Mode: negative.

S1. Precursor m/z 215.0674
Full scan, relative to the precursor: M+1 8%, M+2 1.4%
    82.029[65.38] C4H4NO-
    84.045[8.68] C4H6NO-
    85.040[20.58] C3H5N2O-
    112.027[9.31]
    113.035[11.76] C4H5N2O2-
    113.071[8.75] C5H9N2O-
    126.055[9.03] C6H8NO2- (loss of C2H3NO3)
    128.035[19.24] C5H6NO3- (loss of C3H5NO2)
    141.066[91.94] C6H9N2O2- (loss of C2H2O3)
    153.066[53.52] C7H9N2O2- (loss of CH2O3)
    167.046[6.56] C7H7N2O3- (loss of CH4O2)
    171.077[8.68] C7H11N2O3- (loss of CO2)
    185.056[100.00] C7H9N2O4- (loss of CH2O)
    215.067[14.33] C8H11N2O5- (precursor)
What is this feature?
Composition C8H11N2O5-; not identified further. Likely class: Carboxylic acids and derivatives. Eluted at 3.1 min. Energy setting: 35.

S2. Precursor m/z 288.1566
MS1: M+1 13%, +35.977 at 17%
    74.024[43.90] C2H4NO2-
    87.056[16.78] C3H7N2O-
    88.040[100.00] C3H6NO2-
    101.071[18.18] C4H9N2O-
    128.034[13.72] C5H6NO3-
    130.087[18.41] C6H12NO2-
    143.118[29.71] C7H15N2O-
    157.134[20.81] C8H17N2O-
    169.098[15.86] C8H13N2O2-
    200.140[22.29] C9H18N3O2- (loss of C3H4O3)
    214.155[17.07] C10H20N3O2- (loss of C2H2O3)
    244.130[64.99] C10H18N3O4- (loss of C2H4O)
    258.145[25.95] C11H20N3O4- (loss of CH2O)
    288.156[19.86] C12H22N3O5- (precursor)
What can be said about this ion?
Likely formula C12H23N3O5 ([M-H]-, ion C12H22N3O5-). Eluted at 3.0 min. Energy setting: 35.

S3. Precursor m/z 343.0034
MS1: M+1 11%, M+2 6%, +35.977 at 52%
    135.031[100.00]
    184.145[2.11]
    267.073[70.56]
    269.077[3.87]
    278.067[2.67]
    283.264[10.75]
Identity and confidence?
Unassigned. Eluted at 3.3 min. Energy setting: 35.

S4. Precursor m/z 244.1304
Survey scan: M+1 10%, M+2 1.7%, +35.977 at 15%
    59.014[100.00] C2H3O2-
    60.017[5.89]
    74.024[15.98] C2H4NO2-
    84.045[4.92] C4H6NO-
    94.925[5.76]
    98.024[8.50] C4H4NO2-
    101.071[16.75] C4H9N2O-
    108.901[8.87]
    113.035[7.70] C4H5N2O2-
    115.087[7.60] C5H11N2O-
    130.087[21.64] C6H12NO2-
    141.103[4.84] C7H13N2O-
    200.140[7.83] C9H18N3O2- (loss of CO2)
    244.130[9.19] C10H18N3O4- (precursor)
What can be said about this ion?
Composition C10H18N3O4-; not identified further. Eluted at 3.0 min. Energy setting: 35.

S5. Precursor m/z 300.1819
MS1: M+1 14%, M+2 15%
    55.019[4.68] C3H3O-
    99.008[100.00] C4H3O3-
Annotation?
Likely formula C15H27NO5 ([M-H]-, ion C15H26NO5-). Eluted at 2.9 min. Energy setting: 35.

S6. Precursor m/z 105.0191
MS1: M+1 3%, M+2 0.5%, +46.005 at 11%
    59.014[100.00] C2H3O2- (loss of CH2O2)
    72.993[6.60] C2HO3- (loss of CH4O)
    75.008[23.29] C2H3O3- (loss of CH2O)
    105.019[39.72] C3H5O4- (precursor)
Identity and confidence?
Composition C3H5O4-; not identified further. Eluted at 3.0 min. Energy setting: 35.

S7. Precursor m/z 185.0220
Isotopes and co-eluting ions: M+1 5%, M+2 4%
    78.959[100.00] O3P-
    110.985[58.59] CH4O4P- (loss of C3H6O2)
    152.996[3.34]
    185.022[11.14] C4H10O6P- (precursor)
Annotation?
Composition C4H10O6P-; not identified further. Likely class: Organic phosphoric acids and derivatives. Eluted at 3.0 min. Energy setting: 35.

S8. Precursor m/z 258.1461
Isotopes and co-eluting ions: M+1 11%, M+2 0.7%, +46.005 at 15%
    58.029[10.06] C2H4NO-
    78.958[8.82]
    88.040[58.40] C3H6NO2-
    108.901[19.78]
    110.899[16.20]
    110.985[10.72]
    127.051[9.05] C5H7N2O2-
    130.087[100.00] C6H12NO2-
    143.118[20.07] C7H15N2O-
    185.022[11.61]
    196.145[27.51] C10H18N3O- (loss of CH2O3)
    197.129[16.48] C10H17N2O2- (loss of CH3NO2)
    214.155[17.05] C10H20N3O2- (loss of CO2)
    258.146[77.93] C11H20N3O4- (precursor)
Identity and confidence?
Composition C11H20N3O4-; not identified further. Likely class: Carboxylic acids and derivatives. Eluted at 3.0 min. Energy setting: 35.

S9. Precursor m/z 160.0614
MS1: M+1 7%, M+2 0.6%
    70.029[4.70] C3H4NO- (loss of C3H6O3)
    71.050[2.13] C4H7O- (loss of C2H3NO3)
    72.045[11.22] C3H6NO- (loss of C3H4O3)
    74.024[100.00] C2H4NO2- glycinate
    98.024[32.96] C4H4NO2- (loss of C2H6O2)
    98.061[4.30]
    116.035[11.20] C4H6NO3- (loss of C2H4O)
    160.061[2.62] C6H10NO4- (precursor)
Best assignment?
C6H11NO4, [M-H]-, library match (level 2). SMILES CC(=O)NC(C(=O)O)C(C)O. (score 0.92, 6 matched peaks). Eluted at 2.9 min. Energy setting: 35.

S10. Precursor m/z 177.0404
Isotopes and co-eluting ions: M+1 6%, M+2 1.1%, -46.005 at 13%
    57.034[6.24] C3H5O-
    59.014[9.41] C2H3O2- acetate or sugar cross-ring ion
    73.029[3.22] C3H5O2-
    85.029[4.14] C4H5O2- (loss of C2H4O4)
    87.008[100.00] C3H3O3- (loss of C3H6O3)
    129.019[7.65] C5H5O4- (loss of CH4O2)
    177.040[2.19] C6H9O6- (precursor)
What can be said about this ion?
[M-H]- of 2-keto-3-deoxy-d-gluconic acid (C6H10O6); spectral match. O=C(O)C(=O)CC(O)C(O)CO. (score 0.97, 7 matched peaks). Eluted at 2.9 min. Energy setting: 35.

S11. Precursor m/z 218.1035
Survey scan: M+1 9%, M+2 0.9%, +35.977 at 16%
    59.013[4.13] C2H3O2- acetate or sugar cross-ring ion
    71.013[14.26] C3H3O2-
    71.050[33.42] C4H7O- (piece *C(C)(C)CO)
    88.040[100.00] C3H6NO2-
    99.045[11.08] C5H7O2-
    116.071[3.00] C5H10NO2-
    146.082[51.56] C6H12NO3- (piece *NC(=O)C(O)C(C)(C)CO)
    218.103[10.49] C9H16NO5- (precursor)
What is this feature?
[M-H]-, C9H17NO5, CC(C)(CO)C(O)C(=O)NCCC(=O)O, pantothenic acid [level 2]. Belongs to Organic oxygen compounds / Organooxygen compounds. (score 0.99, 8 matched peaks). Eluted at 2.9 min. Energy setting: 35.

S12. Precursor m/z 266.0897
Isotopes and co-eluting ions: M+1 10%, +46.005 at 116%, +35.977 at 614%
    93.045[8.39] C5H5N2-
    128.035[100.00] C5H6NO3-
    134.047[3.00]
    137.035[5.73] C6H5N2O2-
Annotation?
Likely formula C10H13N5O4 ([M-H]-, ion C10H12N5O4-). Eluted at 2.9 min. Energy setting: 35.
Structure candidates for C10H13N5O4 [M-H]-, most likely first: Adenosine, Nc1ncnc2c1ncn2C1OC(CO)C(O)C1O, p=0.05 | NC(=O)c1nccnc1NC(=O)CCC(N)C(=O)O (in silico), p=0.05 | none of these, p=0.90

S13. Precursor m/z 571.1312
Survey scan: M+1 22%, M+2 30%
    135.031[23.43] C5H3N4O-
    267.073[100.00]
    268.077[3.84]
    303.050[5.24]
Annotation?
Composition C20H24ClN8O10-; not identified further. Another ion of the same compound would help confirm this. Eluted at 3.1 min. Energy setting: 35.

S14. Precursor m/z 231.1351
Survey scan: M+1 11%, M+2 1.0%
    73.040[15.16] C2H5N2O-
    74.024[5.52] C2H4NO2-
    110.060[5.22] C6H8NO-
    114.092[2.06]
    130.087[100.00] C6H12NO2-
    139.044[2.04]
    143.118[27.56] C7H15N2O- (loss of C3H4O3)
    157.086[2.22]
    169.098[2.58]
    187.108[99.56] C8H15N2O3- (loss of C2H4O)
    189.893[2.59]
    231.135[8.56] C10H19N2O4- (precursor)
What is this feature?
Likely formula C10H20N2O4 ([M-H]-, ion C10H19N2O4-). Likely class: Carboxylic acids and derivatives. Eluted at 2.9 min. Energy setting: 35.
Structure candidates for C10H20N2O4 [M-H]-, most likely first: Threonylleucine, CC(C)CC(NC(=O)C(N)C(C)O)C(=O)O, p=0.30 | Thr-Ile, CCC(C)C(NC(=O)C(N)C(C)O)C(=O)O, p=0.20 | none of these, p=0.50

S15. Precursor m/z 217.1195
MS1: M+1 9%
    58.029[7.43] C2H4NO-
    59.013[14.36] C2H3O2-
    73.040[13.83] C2H5N2O-
    74.024[17.66] C2H4NO2-
    88.040[21.24] C3H6NO2-
    116.071[59.72] C5H10NO2-
    129.103[30.66] C6H13N2O- (loss of C3H4O3)
    130.087[77.73] C6H12NO2- (loss of C3H5NO2)
    143.119[36.84] C7H15N2O- (loss of C2H2O3)
    146.082[10.08] C6H12NO3- (loss of C3H5NO)
    155.119[15.50] C8H15N2O- (loss of CH2O3)
    173.093[56.20] C7H13N2O3- (loss of C2H4O)
    187.108[100.00] C8H15N2O3- (loss of CH2O)
    217.119[24.39] C9H17N2O4- (precursor)
Best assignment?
Likely formula C9H18N2O4 ([M-H]-, ion C9H17N2O4-). Likely class: Carboxylic acids and derivatives. Eluted at 3.0 min. Energy setting: 35.
Structure candidates for C9H18N2O4 [M-H]-, most likely first: Serylleucine, CC(C)CC(NC(=O)C(N)CO)C(=O)O, p=0.23 | Ser-Ile, CCC(C)C(NC(=O)C(N)CO)C(=O)O, p=0.06 | none of these, p=0.71

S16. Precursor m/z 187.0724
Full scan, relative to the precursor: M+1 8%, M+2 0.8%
    58.029[100.00] C2H4NO-
    74.024[6.03] C2H4NO2- glycinate
    83.061[5.70] C4H7N2-
    84.045[8.56] C4H6NO-
    97.065[8.56]
    101.072[12.15] C4H9N2O- (loss of C3H2O3)
    109.040[11.85] C5H5N2O- (loss of C2H6O3)
    125.072[65.72] C6H9N2O- (loss of CH2O3)
    125.097[45.51]
    127.051[69.82] C5H7N2O2- (loss of C2H4O2)
    128.035[14.77] C5H6NO3- (loss of C2H5NO)
    145.061[63.09] C5H9N2O3- (loss of C2H2O)
    169.061[9.94] C7H9N2O3- (loss of H2O)
    187.072[16.47] C7H11N2O4- (precursor)
Identity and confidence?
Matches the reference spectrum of Aceglutamide. Formula C7H12N2O4, ion [M-H]-, structure CC(=O)NC(CCC(N)=O)C(=O)O. Stereochemistry is not determined. (Carboxylic acids and derivatives). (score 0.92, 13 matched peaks). Eluted at 3.0 min. Energy setting: 35.

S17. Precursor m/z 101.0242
    53.055[5.26]
    57.034[6.99] C3H5O- (loss of CO2)
    59.014[100.00] C2H3O2- (loss of C2H2O)
    75.107[5.55]
    80.063[7.37]
    95.104[5.86]
Which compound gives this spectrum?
Composition C4H5O3-; not identified further. Eluted at 3.1 min. Energy setting: 35.

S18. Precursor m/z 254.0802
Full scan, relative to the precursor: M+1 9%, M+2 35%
    59.014[4.98] C2H3O2- acetate or sugar cross-ring ion
    71.013[10.24] C3H3O2-
    71.050[18.23] C4H7O- (piece *C(C)(C)CO)
    88.040[100.00] C3H6NO2-
    99.045[5.17] C5H7O2-
    116.071[2.27]
    146.082[42.38] C6H12NO3- (piece *NC(=O)C(O)C(C)(C)CO)
    218.103[67.72] C9H16NO5- (loss of HCl)
Best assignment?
Best structure, with high confidence: pantothenic acid, CC(C)(CO)C(O)C(=O)NCCC(=O)O (C9H17NO5, [M+Cl]-). Likely class: Organooxygen compounds. Eluted at 2.9 min. Energy setting: 35.
Structure candidates for C9H17NO5 [M+Cl]-, most likely first: pantothenic acid, CC(C)(CO)C(O)C(=O)NCCC(=O)O, p=0.97 | none of these, p=0.03

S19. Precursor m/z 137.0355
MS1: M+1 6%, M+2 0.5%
    66.035[12.18] C4H4N- (loss of C2HNO2)
    93.045[100.00] C5H5N2- (loss of CO2)
    137.035[3.47] C6H5N2O2- (precursor)
Which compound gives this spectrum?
Likely formula C6H6N2O2 ([M-H]-, ion C6H5N2O2-). Eluted at 2.9 min. Energy setting: 35.
Structure candidates for C6H6N2O2 [M-H]-, most likely first: Urocanic acid, O=C(O)C=Cc1cnc[nH]1, p=0.16 | none of these, p=0.84

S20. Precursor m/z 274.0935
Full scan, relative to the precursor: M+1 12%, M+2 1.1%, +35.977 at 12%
    71.013[8.46] C3H3O2-
    83.013[2.08]
    89.024[100.00] C3H5O3-
    100.040[11.46] C4H6NO2-
    112.040[4.45] C5H6NO2-
    124.040[2.10]
    142.051[3.92]
    154.050[2.20]
    202.072[5.18] C8H12NO5- (loss of C3H4O2)
    232.082[5.90] C9H14NO6- (loss of C2H2O)
    274.093[59.62] C11H16NO7- (precursor)
Best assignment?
Composition C11H16NO7-; not identified further. Eluted at 2.8 min. Energy setting: 35.

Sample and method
Organism: Vibrio cholerae
Instrument: Thermo Fusion Orbitrap
Sample metadata: material: bacterial cells; method: hilic neg; strain: N16961 background; factor: mutanat; sample source: Bacterial origin
Data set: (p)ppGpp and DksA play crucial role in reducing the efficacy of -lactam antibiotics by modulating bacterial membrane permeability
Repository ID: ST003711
